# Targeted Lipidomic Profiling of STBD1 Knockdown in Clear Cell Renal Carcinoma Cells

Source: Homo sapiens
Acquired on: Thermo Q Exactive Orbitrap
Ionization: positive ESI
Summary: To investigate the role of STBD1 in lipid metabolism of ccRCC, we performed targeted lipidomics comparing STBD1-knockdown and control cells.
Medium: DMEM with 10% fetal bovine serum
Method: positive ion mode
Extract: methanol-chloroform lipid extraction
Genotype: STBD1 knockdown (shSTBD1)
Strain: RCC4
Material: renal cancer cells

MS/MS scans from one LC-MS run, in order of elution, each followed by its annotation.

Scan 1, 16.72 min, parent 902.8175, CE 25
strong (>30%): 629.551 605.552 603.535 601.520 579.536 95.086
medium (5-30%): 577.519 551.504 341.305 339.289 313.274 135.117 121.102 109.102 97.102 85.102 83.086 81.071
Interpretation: Lipid: TG 54:3 (C57H104O6, [M+NH4]+).
Annotated peaks: 605.552: C39H73O4+; 579.536: C37H71O4+; 135.117: C10H15+; 121.102: C9H13+; 109.102: C8H13+; 97.102: C7H13+; 95.086: C7H11+; 85.102: C6H13+; 83.086: C6H11+; 81.071: C6H9+

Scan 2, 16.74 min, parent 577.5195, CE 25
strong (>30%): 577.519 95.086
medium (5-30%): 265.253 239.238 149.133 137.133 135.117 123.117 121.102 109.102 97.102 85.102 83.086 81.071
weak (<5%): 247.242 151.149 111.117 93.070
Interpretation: The ion is C37H69O4+. Estimated probability 1.00.
Annotated peaks: 577.519: precursor; 265.253: C18H33O+; 239.238: C16H31O+; 151.149: C11H19+; 149.133: C11H17+; 137.133: C10H17+; 135.117: C10H15+; 123.117: C9H15+; 121.102: C9H13+; 111.117: C8H15+; 109.102: C8H13+; 97.102: C7H13+; 95.086: C7H11+; 93.070: C7H9+; 85.102: C6H13+; 83.086: C6H11+; 81.071: C6H9+

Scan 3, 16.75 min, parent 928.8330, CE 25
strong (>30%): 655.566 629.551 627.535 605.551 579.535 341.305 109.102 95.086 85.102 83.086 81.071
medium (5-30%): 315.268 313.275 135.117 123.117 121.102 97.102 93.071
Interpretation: [M+NH4]+ of TG 56:4, C59H106O6 (rule-based lipid annotation).
Annotated peaks: 313.275: C19H37O3+; 135.117: C10H15+; 123.117: C9H15+; 121.102: C9H13+; 109.102: C8H13+; 97.102: C7H13+; 95.086: C7H11+; 93.071: C7H9+; 85.102: C6H13+; 83.086: C6H11+; 81.071: C6H9+

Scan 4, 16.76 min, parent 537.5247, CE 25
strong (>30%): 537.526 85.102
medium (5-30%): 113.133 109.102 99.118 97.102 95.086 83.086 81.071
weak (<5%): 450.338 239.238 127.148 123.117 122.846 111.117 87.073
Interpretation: Precursor ion composition C35H69O3+; no structure assigned.
Annotated peaks: 537.526: precursor; 113.133: C8H17+; 111.117: C8H15+; 109.102: C8H13+; 99.118: C7H15+; 97.102: C7H13+; 95.086: C7H11+; 85.102: C6H13+; 83.086: C6H11+; 81.071: C6H9+

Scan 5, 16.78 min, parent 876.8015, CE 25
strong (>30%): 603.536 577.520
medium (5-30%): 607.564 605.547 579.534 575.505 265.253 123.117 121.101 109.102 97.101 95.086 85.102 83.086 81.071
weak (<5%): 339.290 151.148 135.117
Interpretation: Lipid: TG 52:2 (C55H102O6, [M+NH4]+).
Annotated peaks: 603.536: C39H71O4+; 575.505: C37H67O4+; 339.290: C21H39O3+; 151.148: C11H19+; 135.117: C10H15+; 123.117: C9H15+; 121.101: C9H13+; 109.102: C8H13+; 97.101: C7H13+; 95.086: C7H11+; 85.102: C6H13+; 83.086: C6H11+; 81.071: C6H9+

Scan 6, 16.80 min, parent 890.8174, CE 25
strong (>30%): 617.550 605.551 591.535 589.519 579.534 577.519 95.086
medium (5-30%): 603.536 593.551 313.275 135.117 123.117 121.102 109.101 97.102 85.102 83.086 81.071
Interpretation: triacylglycerol; TG 53:2; C56H104O6; [M+NH4]+.
Annotated peaks: 603.536: C39H71O4+; 313.275: C19H37O3+; 135.117: C10H15+; 123.117: C9H15+; 121.102: C9H13+; 109.101: C8H13+; 97.102: C7H13+; 95.086: C7H11+; 85.102: C6H13+; 83.086: C6H11+; 81.071: C6H9+

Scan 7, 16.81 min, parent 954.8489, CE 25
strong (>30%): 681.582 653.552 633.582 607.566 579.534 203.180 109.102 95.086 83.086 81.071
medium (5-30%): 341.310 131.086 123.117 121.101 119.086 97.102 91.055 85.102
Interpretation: The ion is C61H112NO6+. Estimated probability 1.00.
Annotated peaks: 653.552: C43H73O4+; 341.310: C24H39N+•; 203.180: C15H23+; 131.086: C10H11+; 123.117: C9H15+; 121.101: C9H13+; 119.086: C9H11+; 109.102: C8H13+; 97.102: C7H13+; 95.086: C7H11+; 91.055: C7H7+; 85.102: C6H13+; 83.086: C6H11+; 81.071: C6H9+

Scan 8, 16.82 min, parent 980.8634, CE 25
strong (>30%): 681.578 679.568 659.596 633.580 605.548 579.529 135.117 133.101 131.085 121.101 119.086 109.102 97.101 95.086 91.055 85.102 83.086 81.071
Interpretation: Tentative composition C63H114NO6+.
Annotated peaks: 679.568: C45H75O4+; 135.117: C10H15+; 133.101: C10H13+; 131.085: C10H11+; 121.101: C9H13+; 119.086: C9H11+; 109.102: C8H13+; 97.101: C7H13+; 95.086: C7H11+; 91.055: C7H7+; 85.102: C6H13+; 83.086: C6H11+; 81.071: C6H9+

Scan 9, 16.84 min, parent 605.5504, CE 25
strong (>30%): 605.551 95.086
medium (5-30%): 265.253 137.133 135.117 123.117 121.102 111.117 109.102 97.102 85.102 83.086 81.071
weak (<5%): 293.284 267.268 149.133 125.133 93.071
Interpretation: The ion is C39H73O4+. Estimated probability 1.00.
Annotated peaks: 605.551: precursor; 149.133: C11H17+; 137.133: C10H17+; 135.117: C10H15+; 125.133: C9H17+; 123.117: C9H15+; 121.102: C9H13+; 111.117: C8H15+; 109.102: C8H13+; 97.102: C7H13+; 95.086: C7H11+; 93.071: C7H9+; 85.102: C6H13+; 83.086: C6H11+; 81.071: C6H9+

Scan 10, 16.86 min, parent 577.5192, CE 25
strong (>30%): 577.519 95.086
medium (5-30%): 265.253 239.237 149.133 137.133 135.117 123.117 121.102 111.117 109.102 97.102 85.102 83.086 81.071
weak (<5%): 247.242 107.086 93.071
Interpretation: The ion is C37H69O4+. Likely class: Glycerolipids. Estimated probability 1.00.
Annotated peaks: 577.519: precursor; 149.133: C11H17+; 137.133: C10H17+; 135.117: C10H15+; 123.117: C9H15+; 121.102: C9H13+; 111.117: C8H15+; 109.102: C8H13+; 107.086: C8H11+; 97.102: C7H13+; 95.086: C7H11+; 93.071: C7H9+; 85.102: C6H13+; 83.086: C6H11+; 81.071: C6H9+

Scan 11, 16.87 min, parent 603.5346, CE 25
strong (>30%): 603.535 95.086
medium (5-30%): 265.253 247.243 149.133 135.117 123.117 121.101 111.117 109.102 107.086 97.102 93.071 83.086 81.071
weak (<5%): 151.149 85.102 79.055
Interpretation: The ion is C39H71O4+. Estimated probability 1.00.
Annotated peaks: 603.535: precursor; 247.243: C18H31+; 151.149: C11H19+; 149.133: C11H17+; 135.117: C10H15+; 123.117: C9H15+; 121.101: C9H13+; 111.117: C8H15+; 109.102: C8H13+; 107.086: C8H11+; 97.102: C7H13+; 95.086: C7H11+; 93.071: C7H9+; 85.102: C6H13+; 83.086: C6H11+; 81.071: C6H9+; 79.055: C6H7+

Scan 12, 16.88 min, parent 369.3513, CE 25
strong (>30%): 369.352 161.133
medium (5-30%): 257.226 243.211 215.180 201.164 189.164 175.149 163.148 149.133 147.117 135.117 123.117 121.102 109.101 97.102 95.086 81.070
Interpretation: The ion is C27H45+. Possibly formed in the source. Estimated probability 1.00.
Annotated peaks: 369.352: precursor; 243.211: C18H27+; 215.180: C16H23+; 201.164: C15H21+; 189.164: C14H21+; 175.149: C13H19+; 163.148: C12H19+; 161.133: C12H17+; 149.133: C11H17+; 147.117: C11H15+; 135.117: C10H15+; 123.117: C9H15+; 121.102: C9H13+; 109.101: C8H13+; 97.102: C7H13+; 95.086: C7H11+; 81.070: C6H9+

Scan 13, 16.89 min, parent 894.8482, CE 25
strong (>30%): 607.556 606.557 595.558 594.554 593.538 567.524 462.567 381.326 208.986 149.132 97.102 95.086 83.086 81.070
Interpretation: The ion is C56H112NO6+. Estimated probability 1.00.
Annotated peaks: 149.132: C11H17+; 97.102: C7H13+; 95.086: C7H11+; 83.086: C6H11+; 81.070: C6H9+

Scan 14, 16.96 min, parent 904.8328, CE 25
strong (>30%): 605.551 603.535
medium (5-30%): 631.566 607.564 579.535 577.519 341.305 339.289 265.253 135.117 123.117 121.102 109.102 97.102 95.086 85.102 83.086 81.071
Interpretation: Lipid: TG 54:2 (C57H106O6, [M+NH4]+).
Annotated peaks: 135.117: C10H15+; 123.117: C9H15+; 121.102: C9H13+; 109.102: C8H13+; 97.102: C7H13+; 95.086: C7H11+; 85.102: C6H13+; 83.086: C6H11+; 81.071: C6H9+

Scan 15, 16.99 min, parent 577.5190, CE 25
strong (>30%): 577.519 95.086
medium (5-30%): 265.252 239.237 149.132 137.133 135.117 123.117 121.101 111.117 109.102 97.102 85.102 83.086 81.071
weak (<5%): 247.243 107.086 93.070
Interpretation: The ion is C37H69O4+. Likely class: Glycerolipids. Estimated probability 1.00.
Annotated peaks: 577.519: precursor; 247.243: C18H31+; 149.132: C11H17+; 137.133: C10H17+; 135.117: C10H15+; 123.117: C9H15+; 121.101: C9H13+; 111.117: C8H15+; 109.102: C8H13+; 107.086: C8H11+; 97.102: C7H13+; 95.086: C7H11+; 93.070: C7H9+; 85.102: C6H13+; 83.086: C6H11+; 81.071: C6H9+

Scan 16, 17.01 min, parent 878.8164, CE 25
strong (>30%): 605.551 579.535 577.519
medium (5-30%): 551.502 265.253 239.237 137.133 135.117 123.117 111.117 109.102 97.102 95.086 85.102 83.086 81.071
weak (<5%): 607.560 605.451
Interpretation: Lipid: TG 52:1 (C55H104O6, [M+NH4]+).
Annotated peaks: 239.237: C16H31O+; 137.133: C10H17+; 135.117: C10H15+; 123.117: C9H15+; 111.117: C8H15+; 109.102: C8H13+; 97.102: C7H13+; 95.086: C7H11+; 85.102: C6H13+; 83.086: C6H11+; 81.071: C6H9+

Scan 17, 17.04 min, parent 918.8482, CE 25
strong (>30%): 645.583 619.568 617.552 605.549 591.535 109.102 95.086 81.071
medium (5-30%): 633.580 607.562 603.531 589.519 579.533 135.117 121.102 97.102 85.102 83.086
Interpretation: Tentative composition C58H112NO6+.
Annotated peaks: 645.583: C42H77O4+; 619.568: C40H75O4+; 617.552: C40H73O4+; 135.117: C10H15+; 121.102: C9H13+; 109.102: C8H13+; 97.102: C7H13+; 95.086: C7H11+; 85.102: C6H13+; 83.086: C6H11+; 81.071: C6H9+

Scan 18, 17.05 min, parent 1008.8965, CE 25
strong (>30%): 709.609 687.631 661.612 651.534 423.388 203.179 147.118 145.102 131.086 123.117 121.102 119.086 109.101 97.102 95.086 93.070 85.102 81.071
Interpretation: The ion is C65H118NO6+. Likely class: Glycerolipids. Estimated probability 0.99.
Annotated peaks: 687.631: C45H83O4+; 423.388: C30H49N+•; 147.118: C11H15+; 145.102: C11H13+; 131.086: C10H11+; 123.117: C9H15+; 121.102: C9H13+; 119.086: C9H11+; 109.101: C8H13+; 97.102: C7H13+; 95.086: C7H11+; 93.070: C7H9+; 85.102: C6H13+; 81.071: C6H9+

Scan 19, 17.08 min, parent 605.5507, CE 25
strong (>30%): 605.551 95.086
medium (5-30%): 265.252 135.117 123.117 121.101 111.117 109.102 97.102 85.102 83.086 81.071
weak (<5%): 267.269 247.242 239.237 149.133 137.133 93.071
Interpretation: The ion is C39H73O4+. Estimated probability 1.00.
Annotated peaks: 605.551: precursor; 267.269: C18H35O+; 247.242: C18H31+; 149.133: C11H17+; 137.133: C10H17+; 135.117: C10H15+; 123.117: C9H15+; 121.101: C9H13+; 111.117: C8H15+; 109.102: C8H13+; 97.102: C7H13+; 95.086: C7H11+; 93.071: C7H9+; 85.102: C6H13+; 83.086: C6H11+; 81.071: C6H9+

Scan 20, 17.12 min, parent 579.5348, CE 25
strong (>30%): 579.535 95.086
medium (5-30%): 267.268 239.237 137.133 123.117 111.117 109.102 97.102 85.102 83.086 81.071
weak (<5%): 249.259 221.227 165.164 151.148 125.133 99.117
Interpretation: The ion is C37H71O4+. Estimated probability 0.99.
Annotated peaks: 579.535: precursor; 249.259: C18H33+; 151.148: C11H19+; 137.133: C10H17+; 125.133: C9H17+; 123.117: C9H15+; 111.117: C8H15+; 109.102: C8H13+; 99.117: C7H15+; 97.102: C7H13+; 95.086: C7H11+; 85.102: C6H13+; 83.086: C6H11+; 81.071: C6H9+

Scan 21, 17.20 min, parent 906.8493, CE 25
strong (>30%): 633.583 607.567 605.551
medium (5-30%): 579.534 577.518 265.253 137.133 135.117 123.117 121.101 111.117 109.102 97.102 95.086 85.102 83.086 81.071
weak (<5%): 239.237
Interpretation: Lipid: TG 54:1 (C57H108O6, [M+NH4]+). Sum composition; the individual chains are not resolved.
Annotated peaks: 633.583: C41H77O4+; 607.567: C39H75O4+; 265.253: C18H33O+; 239.237: C16H31O+; 137.133: C10H17+; 135.117: C10H15+; 123.117: C9H15+; 121.101: C9H13+; 111.117: C8H15+; 109.102: C8H13+; 97.102: C7H13+; 95.086: C7H11+; 85.102: C6H13+; 83.086: C6H11+; 81.071: C6H9+

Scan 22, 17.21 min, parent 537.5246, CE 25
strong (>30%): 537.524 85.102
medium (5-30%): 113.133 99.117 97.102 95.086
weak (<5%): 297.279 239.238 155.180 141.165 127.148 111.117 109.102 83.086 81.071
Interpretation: The ion is best explained as C35H69O3+.
Annotated peaks: 537.524: precursor; 113.133: C8H17+; 99.117: C7H15+; 97.102: C7H13+; 95.086: C7H11+; 85.102: C6H13+; 83.086: C6H11+; 81.071: C6H9+

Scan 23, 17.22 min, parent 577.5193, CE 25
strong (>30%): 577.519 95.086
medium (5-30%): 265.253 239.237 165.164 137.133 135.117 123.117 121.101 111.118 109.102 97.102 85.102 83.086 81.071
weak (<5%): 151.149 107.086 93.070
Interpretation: The ion is C37H69O4+. Likely class: Glycerolipids. Estimated probability 1.00.
Annotated peaks: 577.519: precursor; 239.237: C16H31O+; 165.164: C12H21+; 151.149: C11H19+; 137.133: C10H17+; 135.117: C10H15+; 123.117: C9H15+; 121.101: C9H13+; 111.118: C8H15+; 109.102: C8H13+; 107.086: C8H11+; 97.102: C7H13+; 95.086: C7H11+; 93.070: C7H9+; 85.102: C6H13+; 83.086: C6H11+; 81.071: C6H9+

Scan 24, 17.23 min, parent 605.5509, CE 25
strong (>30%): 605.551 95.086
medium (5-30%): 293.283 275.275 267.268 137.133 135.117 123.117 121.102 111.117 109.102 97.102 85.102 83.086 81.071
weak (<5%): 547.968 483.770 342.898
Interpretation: The ion is C39H73O4+. Likely class: Glycerolipids. Estimated probability 1.00.
Annotated peaks: 605.551: precursor; 275.275: C20H35+; 137.133: C10H17+; 135.117: C10H15+; 123.117: C9H15+; 121.102: C9H13+; 111.117: C8H15+; 109.102: C8H13+; 97.102: C7H13+; 95.086: C7H11+; 85.102: C6H13+; 83.086: C6H11+; 81.071: C6H9+

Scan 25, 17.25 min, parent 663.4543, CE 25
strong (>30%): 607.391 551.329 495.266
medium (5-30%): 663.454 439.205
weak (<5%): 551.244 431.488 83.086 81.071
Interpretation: Level 2: Tris(2,4-di-tert-butylphenyl)phosphate | C42H63O4P | [M+H]+ | CC(C)(C)c1ccc(OP(=O)(Oc2ccc(C(C)(C)C)cc2C(C)(C)C)Oc2ccc(C(C)(C)C)cc2C(C)(C)C)c(C(C)(C)C)c1.
Annotated peaks: 663.454: precursor; 551.329: C34H48O4P+; 439.205: C26H32O4P+

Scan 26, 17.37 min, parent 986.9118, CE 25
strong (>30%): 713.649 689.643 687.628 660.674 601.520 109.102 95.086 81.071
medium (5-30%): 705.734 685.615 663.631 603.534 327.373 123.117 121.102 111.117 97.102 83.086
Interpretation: Lipid: TG 60:3 (C63H116O6, [M+NH4]+).
Annotated peaks: 713.649: C47H85O4+; 685.615: C45H81O4+; 663.631: C43H83O4+; 601.520: C39H69O4+; 123.117: C9H15+; 121.102: C9H13+; 111.117: C8H15+; 109.102: C8H13+; 97.102: C7H13+; 95.086: C7H11+; 83.086: C6H11+; 81.071: C6H9+

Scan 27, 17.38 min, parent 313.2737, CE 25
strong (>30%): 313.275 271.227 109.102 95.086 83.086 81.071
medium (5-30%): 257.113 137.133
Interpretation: The ion is C19H37O3+. Possibly formed in the source. Estimated probability 1.00.
Annotated peaks: 313.275: precursor; 271.227: C16H31O3+; 137.133: C10H17+; 109.102: C8H13+; 95.086: C7H11+; 83.086: C6H11+; 81.071: C6H9+

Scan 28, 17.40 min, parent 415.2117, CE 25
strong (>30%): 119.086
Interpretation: The ion is C24H31O6+. Estimated probability 0.98.
Candidates, with the chance of each: Schizandrin, COc1cc2c(c(OC)c1OC)-c1c(cc(OC)c(OC)c1OC)CC(C)(O)C(C)C2 as [M+H-H2O]+ 30%; CCc1ccc(C2OC3COC(c4ccc(CC)cc4)OC3C(C(O)CO)O2)cc1 as [M+H]+ 4%; Dimethyldibenzylidene sorbitol, Cc1ccc(C2OC3COC(c4ccc(C)c(C)c4)OC3C(C(O)CO)O2)cc1C as [M+H]+ 4%; none of these 62%
Annotated peaks: 119.086: C9H11+

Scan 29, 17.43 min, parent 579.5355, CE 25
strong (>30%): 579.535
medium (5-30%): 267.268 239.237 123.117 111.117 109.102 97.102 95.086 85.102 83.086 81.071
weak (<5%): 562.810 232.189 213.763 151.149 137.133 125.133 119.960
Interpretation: The ion is C37H71O4+. Estimated probability 0.99.
Annotated peaks: 579.535: precursor; 151.149: C11H19+; 137.133: C10H17+; 125.133: C9H17+; 123.117: C9H15+; 111.117: C8H15+; 109.102: C8H13+; 97.102: C7H13+; 95.086: C7H11+; 85.102: C6H13+; 83.086: C6H11+; 81.071: C6H9+
